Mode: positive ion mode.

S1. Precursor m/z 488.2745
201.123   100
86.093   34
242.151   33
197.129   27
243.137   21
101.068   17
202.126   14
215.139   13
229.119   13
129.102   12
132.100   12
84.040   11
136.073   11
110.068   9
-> Ion C21H38N5O8+, likely [M+H]+ of C21H37N5O8; structure open. Retention 3.8 min.
Peak formulas, by exact mass: 129.102: C6H13N2O+; 197.129: C10H17N2O2+; 201.123: C9H17N2O3+; 215.139: C10H19N2O3+; 229.119: C10H17N2O4+; 243.137: C16H19O2+

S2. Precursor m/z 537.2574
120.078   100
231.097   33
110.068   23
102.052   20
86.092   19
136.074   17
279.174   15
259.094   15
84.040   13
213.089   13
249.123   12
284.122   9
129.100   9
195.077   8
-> Ion C25H37N4O9+, likely [M+H]+ of C25H36N4O9; structure open. Retention 3.9 min.
Peak formulas, by exact mass: 213.089: C12H11N3O+•; 231.097: C9H15N2O5+; 249.123: C13H17N2O3+; 259.094: C13H13N3O3+•; 279.174: C20H23O+; 284.122: C12H18N3O5+
Ranked candidates for C25H36N4O9 [M+H]+: CCC(C)C(NC(=O)C(Cc1ccccc1)NC(=O)C(CCC(=O)O)NC(=O)C(N)CCC(=O)O)C(=O)O (in silico), p=8%; CC(C)CC(NC(=O)C(Cc1ccccc1)NC(=O)C(CCC(=O)O)NC(=O)C(N)CCC(=O)O)C(=O)O (in silico), p=7%; other, p=85%

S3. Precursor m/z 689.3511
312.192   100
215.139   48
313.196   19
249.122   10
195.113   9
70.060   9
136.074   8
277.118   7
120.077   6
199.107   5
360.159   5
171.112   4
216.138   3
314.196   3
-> Ion formula C33H49N6O10+; adduct and structure open. Likely class: Polypeptides. Retention 4.0 min.
Peak formulas, by exact mass: 120.077: C3H10N3O2+; 171.112: C8H15N2O2+; 199.107: C9H15N2O3+; 215.139: C10H19N2O3+; 249.122: C13H17N2O3+

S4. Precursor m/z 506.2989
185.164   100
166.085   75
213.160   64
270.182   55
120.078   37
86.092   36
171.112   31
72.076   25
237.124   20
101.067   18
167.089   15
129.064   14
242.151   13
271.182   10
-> Ion C25H40N5O6+, likely [M+H]+ of C25H39N5O6; structure open. Likely class: Polypeptides. Retention 4.1 min.
Peak formulas, by exact mass: 166.085: C9H12NO2+; 171.112: C8H15N2O2+; 185.164: C10H21N2O+; 213.160: C11H21N2O2+; 237.124: C12H17N2O3+

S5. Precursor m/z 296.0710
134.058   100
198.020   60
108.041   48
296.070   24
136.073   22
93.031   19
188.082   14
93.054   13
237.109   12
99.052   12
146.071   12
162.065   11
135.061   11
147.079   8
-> [M+H]+ of Acetyl-sulfamethoxazole (C12H13N3O4S); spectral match. CC(=O)Nc1ccc(S(=O)(=O)Nc2cc(C)on2)cc1. Retention 4.3 min.
Peak formulas, by exact mass: 93.031: C4H3N3+•; 93.054: C3H9O3+; 146.071: C8H8N3+; 162.065: C8H8N3O+; 188.082: C10H10N3O+; 198.020: C8H8NO3S+ from *S(=O)(=O)c1ccc(NC(C)=O)cc1; 296.070: precursor

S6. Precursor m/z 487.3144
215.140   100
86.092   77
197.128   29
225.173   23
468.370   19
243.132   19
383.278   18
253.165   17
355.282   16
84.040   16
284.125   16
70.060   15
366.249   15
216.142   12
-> Ion C23H43N4O7+, likely [M+H]+ of C23H42N4O7; structure open. Retention 4.4 min.
Peak formulas, by exact mass: 197.128: C10H17N2O2+; 215.140: C10H19N2O3+; 243.132: C11H19N2O4+; 284.125: C14H20O6+•; 355.282: C21H39O4+; 366.249: C17H36NO7+

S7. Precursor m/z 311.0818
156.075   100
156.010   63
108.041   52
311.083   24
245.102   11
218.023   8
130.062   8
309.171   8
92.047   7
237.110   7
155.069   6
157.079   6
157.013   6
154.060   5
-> Level 2: Sulfadimethoxine | C12H14N4O4S | [M+H]+ | COc1cc(NS(=O)(=O)c2ccc(N)cc2)nc(OC)n1 Ambiguous: Sulfadoxine (COc1ncnc(NS(=O)(=O)c2ccc(N)cc2)c1OC) fits too. Belongs to Benzenoids / Benzene and substituted derivatives. Retention 4.6 min.
Peak formulas, by exact mass: 154.060: C6H8N3O2+; 155.069: C8H11O3+; 156.010: C4H4N4OS+•; 156.075: C6H10N3O2+; 218.023: C6H8N3O4S+; 245.102: C12H13N4O2+; 311.083: precursor

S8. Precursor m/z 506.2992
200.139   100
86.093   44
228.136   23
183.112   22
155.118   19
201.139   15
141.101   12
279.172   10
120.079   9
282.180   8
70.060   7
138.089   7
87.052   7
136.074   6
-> Ion C25H40N5O6+, likely [M+H]+ of C25H39N5O6; structure open. Retention 4.6 min.
Peak formulas, by exact mass: 141.101: C7H13N2O+; 155.118: C8H15N2O+; 183.112: C9H15N2O2+; 200.139: C9H18N3O2+; 201.139: C13H17N2+; 279.172: C18H21N3+•; 282.180: C14H24N3O3+

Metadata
Organism or sample type: Homo sapiens
Acquired on: maXis
Preparation in this study: Sputum extracted with ethyl acetate then methanol, diluted in methanol with ampicillin internal standard; Bruker maXis Impact II LC-MS/MS, Kinetex C18 UPLC column, 14 min water-acetonitrile gradient.
Material: sputum
Extract: ethyl acetate and methanol
Method: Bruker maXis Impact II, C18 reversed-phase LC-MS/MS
Clinical group: cystic fibrosis
Dataset: Longitudinal CF Sputum Samples
